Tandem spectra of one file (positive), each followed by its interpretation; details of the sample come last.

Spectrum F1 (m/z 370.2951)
Top (above 60% of base peak): [370.2953 [C21H40NO4+ precursor]]
Mid (5-25%): [85.0287 [C4H5O2+]]
Low (below 5%): [311.2216 [C18H31O4+]	191.1790 [C14H23+]	209.1891 [C14H25O+]	107.0856 [C8H11+]	256.1604	312.2227	133.1053	144.1030 [C7H14NO2+]]
Result: [M+H]+ of CAR 14:1, C21H39NO4 (rule-based lipid annotation). tR 393 s.

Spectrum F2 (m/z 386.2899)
Top (above 60% of base peak): [386.2908 [C21H40NO5+ precursor]]
Mid (5-25%): [85.0281 [C4H5O2+]	189.1627 [C14H21+]	225.1913	157.0523	322.1679	369.2589	265.1282	234.1157	384.3551]
Result: Level 3: CAR 14:1;O | C21H39NO5 | [M+H]+. The places of the oxygens and of any double bond are not determined. tR 310 s.

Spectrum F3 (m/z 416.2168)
Top (above 60% of base peak): [154.0865 [C8H12NO2+]]
High (25-60%): [301.1545 [C17H21N2O3+]	126.0912 [C7H12NO+]	116.0715 [C5H10NO2+]]
Mid (5-25%): [416.2211 [C22H30N3O5+ precursor]	302.1639 [C20H20N3+]	273.1641 [C21H21+]	147.1206	182.1188 [C10H16NO2+]	237.1478 [C14H21O3+]]
Result: Ion C22H30N3O5+, likely [M+H]+ of C22H29N3O5; structure open. Confidence 0.94. tR 218 s.

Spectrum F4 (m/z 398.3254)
Top (above 60% of base peak): [398.3285 [C23H44NO4+ precursor]]
Mid (5-25%): [85.0285 [C4H5O2+]	296.2952 [C19H38NO+]	396.2708	351.1914	396.3097	330.3180	339.2554 [C20H35O4+]	86.0282	239.2409]
Result: [M+H]+ of CAR 16:1, C23H43NO4 (rule-based lipid annotation). tR 444 s.

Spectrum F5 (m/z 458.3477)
Top (above 60% of base peak): [458.3470 [C25H48NO6+ precursor]]
Mid (5-25%): [287.2214 [C16H31O4+]	85.0276 [C4H5O2+]]
Low (below 5%): [165.0932	223.2029	144.1010 [C7H14NO2+]	205.1940 [C15H25+]	325.2393 [C19H33O4+]	442.2603	125.0943 [C8H13O+]]
Result: [M+H]+ of CAR 18:1;O2, C25H47NO6 (rule-based lipid annotation). The places of the oxygens and of any double bond are not determined. tR 411 s.

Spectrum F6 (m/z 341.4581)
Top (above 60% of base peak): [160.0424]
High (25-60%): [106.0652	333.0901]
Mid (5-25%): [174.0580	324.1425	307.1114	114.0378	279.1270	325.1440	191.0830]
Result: No annotation. tR 262 s.

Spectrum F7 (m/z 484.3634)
Top (above 60% of base peak): [484.3609 [C27H50NO6+ precursor]]
Mid (5-25%): [144.1012 [C7H14NO2+]	464.2778	313.2724 [C19H37O3+]	85.0287 [C4H5O2+]	464.3078	88.0376 [C3H6NO2+]	379.2454]
Low (below 5%): [354.1016	482.2984]
Result: Level 3: CAR 20:2;O2 | C27H49NO6 | [M+H]+. tR 433 s.

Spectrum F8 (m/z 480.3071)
Top (above 60% of base peak): [339.2893 [C21H39O3+]]
Mid (5-25%): [340.2941	480.3069 [C23H47NO7P+ precursor]]
Low (below 5%): [308.2998	121.0934	149.1414	478.2184	137.1362]
Result: Lipid: LPE 18:1 (C23H46NO7P, [M+H]+). tR 453 s.

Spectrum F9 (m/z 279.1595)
Top (above 60% of base peak): [149.0244 [C8H5O3+]]
Mid (5-25%): [150.0304	97.0660 [C6H9O+]	97.1011 [C7H13+]	190.0861	137.1169	189.0398	134.0797	263.2370	274.1344]
Result: Ion C16H23O4+, likely [M+H]+ of C16H22O4; structure open. Class: Benzene and substituted derivatives. Confidence 0.90. tR 481 s.
Possible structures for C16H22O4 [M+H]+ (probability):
- Dibutyl phthalate, CCCCOC(=O)c1ccccc1C(=O)OCCCC: 18%
- Diisobutyl phthalate, CC(C)COC(=O)c1ccccc1C(=O)OCC(C)C: 3%
- other: 79%

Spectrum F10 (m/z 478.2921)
Top (above 60% of base peak): [478.2927 [C23H45NO7P+ precursor]	337.2729 [C21H37O3+]]
Mid (5-25%): [338.2760	460.2827 [C23H43NO6P+]	461.2813	125.0055]
Low (below 5%): [476.2709	263.2329	184.0757 [C12H10NO+]	95.0836]
Result: Ion formula C23H45NO7P+; adduct and structure open. Class: Glycerophospholipids. Confidence 0.98. tR 429 s.

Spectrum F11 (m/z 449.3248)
Top (above 60% of base peak): [413.3047 [C27H41O3+]	431.3133 [C27H43O4+]]
High (25-60%): [432.3182]
Mid (5-25%): [413.2651	267.1963 [C16H27O3+]	147.1159 [C11H15+]	227.1797 [C17H23+]	239.1689	169.1000 [C13H13+]	414.3102]
Result: Ion formula C27H45O5+; adduct and structure open. Confidence 0.93. tR 294 s.

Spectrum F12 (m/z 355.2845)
Top (above 60% of base peak): [263.2368 [C18H31O+]]
High (25-60%): [337.2749 [C21H37O3+]	355.2843 [C21H39O4+ precursor]	264.2410]
Mid (5-25%): [245.2267 [C18H29+]	95.0847 [C7H11+]	81.0698 [C6H9+]	149.1295	175.1527	123.1168 [C9H15+]]
Result: [M+H]+ of C21H38O4. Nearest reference: MG 18:2; the fit is partial. (monoacylglycerol). tR 535 s.

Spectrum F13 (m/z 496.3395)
Top (above 60% of base peak): [184.0735 [C5H15NO4P+]	496.3397 [C24H51NO7P+ precursor]]
Low (below 5%): [125.0001]
Result: Ion formula C24H51NO7P+; adduct and structure open. Class: Glycerophospholipids. Confidence 0.99. tR 440 s.

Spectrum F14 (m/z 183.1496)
Top (above 60% of base peak): [156.1382 [C9H18NO+]	183.1492 [C10H19N2O+ precursor]]
Mid (5-25%): [141.9636	159.9718]
Low (below 5%): [90.9512	181.1155	161.9390	97.9706	115.9794]
Result: Ion formula C10H19N2O+; adduct and structure open. Possibly formed in the source. Confidence 0.99. tR 200 s.

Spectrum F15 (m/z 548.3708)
Top (above 60% of base peak): [548.3716 [C28H55NO7P+ precursor]	184.0739]
Mid (5-25%): [104.1078 [C5H14NO+]	546.2669	148.0034	505.2479	321.9226	354.3301	356.6617	359.1003]
Result: LPC 20:2, C28H54NO7P, [M+H]+; lysophosphatidylcholine by its class-specific fragments. tR 480 s.

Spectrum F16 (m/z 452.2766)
Top (above 60% of base peak): [452.2802 [C21H43NO7P+ precursor]	311.2577 [C19H35O3+]]
High (25-60%): [434.2596]
Mid (5-25%): [312.2627	430.1120	280.2661 [C18H34NO+]	430.6721	391.2236 [C19H36O6P+]	407.1433	442.2628]
Result: lysophosphatidylethanolamine; LPE 16:1; C21H42NO7P; [M+H]+. tR 409 s.

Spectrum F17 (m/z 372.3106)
Top (above 60% of base peak): [372.3096 [C21H42NO4+ precursor]]
High (25-60%): [85.0283 [C4H5O2+]]
Mid (5-25%): [313.2386 [C18H33O4+]	211.2074 [C14H27O+]]
Low (below 5%): [268.2271 [C16H30NO2+]	314.2299 [C17H32NO4+]	186.1857 [C11H24NO+]	83.0848 [C6H11+]	145.0671	145.1061]
Result: Ion formula C21H42NO4+; adduct and structure open. Confidence 0.97. tR 423 s.

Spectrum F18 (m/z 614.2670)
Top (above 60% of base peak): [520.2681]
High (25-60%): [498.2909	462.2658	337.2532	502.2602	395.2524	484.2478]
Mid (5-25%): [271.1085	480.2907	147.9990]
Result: Ion formula C26H48NO11S2+; adduct and structure open. Another ion of the same compound would help confirm this. Confidence 0.92. tR 251 s.

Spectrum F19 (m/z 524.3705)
Top (above 60% of base peak): [184.0739]
High (25-60%): [524.3693 [C26H55NO7P+ precursor]]
Mid (5-25%): [185.0808 [C9H13O4+]	124.9983 [C2H6O4P+]]
Low (below 5%): [341.3046]
Result: Ion formula C26H55NO7P+; adduct and structure open. Class: Glycerophospholipids. Confidence 1.00. tR 492 s.

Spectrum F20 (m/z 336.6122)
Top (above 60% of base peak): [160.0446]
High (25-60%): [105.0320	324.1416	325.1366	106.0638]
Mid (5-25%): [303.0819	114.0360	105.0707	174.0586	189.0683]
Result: No annotation. tR 279 s.

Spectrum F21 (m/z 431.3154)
Top (above 60% of base peak): [413.3068 [C27H41O3+]]
High (25-60%): [431.3146 [C27H43O4+ precursor]	399.3301]
Mid (5-25%): [417.3383	414.3103	295.2288 [C18H31O3+]	199.1482 [C15H19+]	331.2265 [C21H31O3+]	213.1650 [C16H21+]	171.1200]
Result: Ion formula C27H43O4+; adduct and structure open. Confidence 0.94. tR 293 s.

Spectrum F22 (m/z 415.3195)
Top (above 60% of base peak): [397.3076 [C27H41O2+]]
High (25-60%): [415.3178 [C27H43O3+ precursor]	398.3061	85.0284 [C4H5O2+]	413.3062]
Mid (5-25%): [145.1010 [C11H13+]	213.1602	399.3094	395.2952	161.1338 [C12H17+]]
Result: Ion formula C27H43O3+; adduct and structure open. Confidence 0.92. tR 343 s.

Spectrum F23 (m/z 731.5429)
Top (above 60% of base peak): [374.2594	377.2648]
High (25-60%): [374.7594	551.3967	551.9008]
Mid (5-25%): [337.2045 [C19H29O5+]	243.1416	375.2636	378.2661	552.3987]
Result: Ion formula C42H76NaO8+; adduct and structure open. Confidence 0.90. tR 540 s.

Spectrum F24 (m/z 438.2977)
Top (above 60% of base peak): [438.2980 [C21H45NO6P+ precursor]]
High (25-60%): [266.2838 [C18H36N+]]
Mid (5-25%): [284.2953 [C18H38NO+]	267.2877	364.2607 [C18H39NO4P+]]
Low (below 5%): [420.2869 [C21H43NO5P+]	285.2984	142.0266 [C2H9NO4P+]	155.0122	421.2915]
Result: C21H44NO6P, [M+H]+: LPE O-16:1 or an isomer (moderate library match). (ether lysophosphatidylethanolamine). tR 460 s.

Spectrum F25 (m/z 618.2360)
Top (above 60% of base peak): [520.2677 [C26H43NNaO6S+]	148.0048]
High (25-60%): [536.2614 [C26H43NNaO7S+]	502.2571	484.2488]
Mid (5-25%): [521.2676 [C26H42NaO9+]	395.2538	538.2784 [C26H45NNaO7S+]	518.2306	618.2271]
Result: Ion C26H45NNaO10S2+, likely [M+Na]+ of C26H45NO10S2; structure open. Class: Steroids and steroid derivatives. Confidence 0.98. tR 214 s.
Possible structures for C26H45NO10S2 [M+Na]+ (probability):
- 3-Sulfocholyltaurine, CC(CCC(=O)NCCS(=O)(=O)O)C1CCC2C3C(O)CC4CC(OS(=O)(=O)O)CCC4(C)C3CC(O)C12C: 8%
- CC(CCC(=O)NCCS(=O)(=O)O)C1CCC2C3C(OS(=O)(=O)O)CC4CC(O)CCC4(C)C3CC(O)C12C: 4%
- other: 88%

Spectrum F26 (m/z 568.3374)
Top (above 60% of base peak): [568.3400 [C30H51NO7P+ precursor]]
High (25-60%): [184.0753 [C12H10NO+]	566.3198	104.1066 [C5H14NO+]]
Mid (5-25%): [507.2456	565.3718	565.4039	566.3923	185.1366	123.0801 [C8H11O+]]
Result: Lipid: LPC 22:6 (C30H50NO7P, [M+H]+). tR 434 s.

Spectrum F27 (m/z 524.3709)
Top (above 60% of base peak): [524.3729	184.0749]
Mid (5-25%): [104.1067 [C5H14NO+]	124.9994 [C2H6O4P+]	341.2993	360.2458	107.0848 [C8H11+]	507.3622	363.2188	500.7918]
Result: Fragments are those of a lysophosphatidylcholine. Mass fits LPC 18:0, C26H54NO7P, as [M+H]+. tR 523 s.

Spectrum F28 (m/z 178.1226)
Top (above 60% of base peak): [178.1220 [C11H16NO+ precursor]]
Mid (5-25%): [119.0483 [C8H7O+]	120.0557	91.0539 [C7H7+]	137.0556]
Result: Ion formula C11H16NO+; adduct and structure open. Confidence 0.99. tR 554 s.

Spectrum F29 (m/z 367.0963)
Top (above 60% of base peak): [160.0430 [C6H10NO2S+]]
High (25-60%): [367.0963 [C16H19N2O6S+ precursor]]
Mid (5-25%): [323.1078 [C15H19N2O4S+]	105.0331 [C7H5O+]	349.0847 [C16H17N2O5S+]	174.0591 [C7H12NO2S+]	161.0452	321.0951	162.0533 [C9H8NO2+]	128.0547]
Result: Ion C16H19N2O6S+, likely [M+H]+ of C16H18N2O6S; structure open. Confidence 0.95. tR 192 s.
Possible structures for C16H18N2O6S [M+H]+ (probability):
- CC1(C)SC(C(NC(=O)C(=O)c2ccccc2)C(=O)O)NC1C(=O)O (in silico): 15%
- CC1(C)SC(C(=O)C(NC(=O)c2ccccc2)C(=O)O)NC1C(=O)O (in silico): 6%
- other: 79%

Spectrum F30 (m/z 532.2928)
Top (above 60% of base peak): [478.2619 [C26H40NO5S+]	496.2737 [C26H42NO6S+]]
High (25-60%): [460.2492 [C26H38NO4S+]	335.2374	514.2848 [C26H44NO7S+]]
Mid (5-25%): [532.2930 [C26H46NO8S+ precursor]	126.0206 [C2H8NO3S+]	530.3020	497.2743	183.1172 [C14H15+]]
Result: Ion C26H46NO8S+, likely [M+H]+ of C26H45NO8S; structure open. Class: Steroids and steroid derivatives. Confidence 0.95. tR 197 s.

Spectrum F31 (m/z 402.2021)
Top (above 60% of base peak): [140.0710 [C7H10NO2+]]
High (25-60%): [287.1374 [C16H19N2O3+]	112.0771 [C6H10NO+]	116.0704 [C5H10NO2+]]
Mid (5-25%): [402.2035 [C21H28N3O5+ precursor]	288.1417	259.1457	86.0971 [C5H12N+]	260.1499 [C12H22NO5+]	159.0858]
Result: Ion C21H28N3O5+, likely [M+H]+ of C21H27N3O5; structure open. Class: Polypeptides. Confidence 0.94. tR 197 s.
Possible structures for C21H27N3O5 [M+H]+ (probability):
- CC(=O)N1CCCC1C(=O)NC(Cc1ccccc1)C(=O)N1CCCC1C(=O)O (in silico): 23%
- other: 77%

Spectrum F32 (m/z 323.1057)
Top (above 60% of base peak): [323.1063 [C15H19N2O4S+ precursor]]
Mid (5-25%): [174.0590 [C7H12NO2S+]	128.0536 [C6H10NS+]	105.0327 [C7H5O+]	162.0542 [C9H8NO2+]	277.1028 [C14H17N2O2S+]	191.0807 [C10H11N2O2+]	163.0870 [C9H11N2O+]]
Low (below 5%): [173.0685	163.1101 [C11H15O+]]
Result: Ion formula C15H19N2O4S+; adduct and structure open. Class: Carboxylic acids and derivatives. Confidence 0.94. tR 203 s.

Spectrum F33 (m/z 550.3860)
Top (above 60% of base peak): [550.3883 [C28H57NO7P+ precursor]]
High (25-60%): [184.0750]
Mid (5-25%): [547.3550	548.3780	104.1070 [C5H14NO+]	124.9990 [C2H6O4P+]	548.3471	532.3898	504.2729	215.1781 [C16H23+]]
Result: Level 3: LPC 20:1 | C28H56NO7P | [M+H]+. The chain is known only by its carbons and double bonds. tR 514 s.

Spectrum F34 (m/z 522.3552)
Top (above 60% of base peak): [184.0737	522.3557 [C26H53NO7P+ precursor]]
Mid (5-25%): [519.3263	125.0011 [C2H6O4P+]]
Low (below 5%): [460.2519	185.0769	520.3314	104.1065	339.2955]
Result: Fragments are those of a lysophosphatidylcholine. Mass fits LPC 18:1, C26H52NO7P, as [M+H]+. tR 455 s.

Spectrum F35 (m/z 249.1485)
Top (above 60% of base peak): [203.1432 [C14H19O+]]
High (25-60%): [116.0709	231.1369 [C15H19O2+]]
Mid (5-25%): [140.1123	135.1171 [C10H15+]	105.0704 [C8H9+]	168.0244	204.1414	219.0814	133.0510]
Result: Ion formula C15H21O3+; adduct and structure open. Confidence 0.97. tR 224 s.

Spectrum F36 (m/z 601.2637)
Top (above 60% of base peak): [299.1396]
Mid (5-25%): [303.1354	300.1408	601.2653 [C33H37N4O7+ precursor]	301.1503 [C12H21N4O5+]	271.1434 [C16H19N2O2+]]
Low (below 5%): [243.1147	304.1354	285.1212]
Result: Ion formula C33H37N4O7+; adduct and structure open. Class: Tetrapyrroles and derivatives. Confidence 0.95. tR 328 s.

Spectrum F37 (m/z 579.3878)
Top (above 60% of base peak): [385.3467 [C27H45O+]]
High (25-60%): [367.3351 [C27H43+]]
Mid (5-25%): [141.0184 [C6H5O4+]	368.3372	159.0283 [C6H7O5+]	386.3515	201.1654 [C15H21+]	577.3947	205.1962 [C15H25+]	260.2109]
Result: Ion formula C33H55O8+; adduct and structure open. Confidence 0.96. tR 471 s.

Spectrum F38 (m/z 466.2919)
Top (above 60% of base peak): [325.2750 [C20H37O3+]]
Mid (5-25%): [326.2783	83.0876	464.2454]
Low (below 5%): [135.1153 [C10H15+]	79.0538 [C6H7+]	125.1375	181.1566	448.2830	121.0887]
Result: Level 3: LPE 17:1 | C22H44NO7P | [M+H]+. tR 430 s.

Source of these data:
Species: Mus musculus
Instrument: maXis
Sample: antibiotics: ampicillin, vancomycin, neomycin, metronidazole; treatment: high-fat diet; extract: ethanol-water (9:1); material: feces; strain: C57Bl/6; time: 6 months; health: NASH, obesity, ABX; method: reverse phase C18, ESI positive, maXis Impact HD
Title: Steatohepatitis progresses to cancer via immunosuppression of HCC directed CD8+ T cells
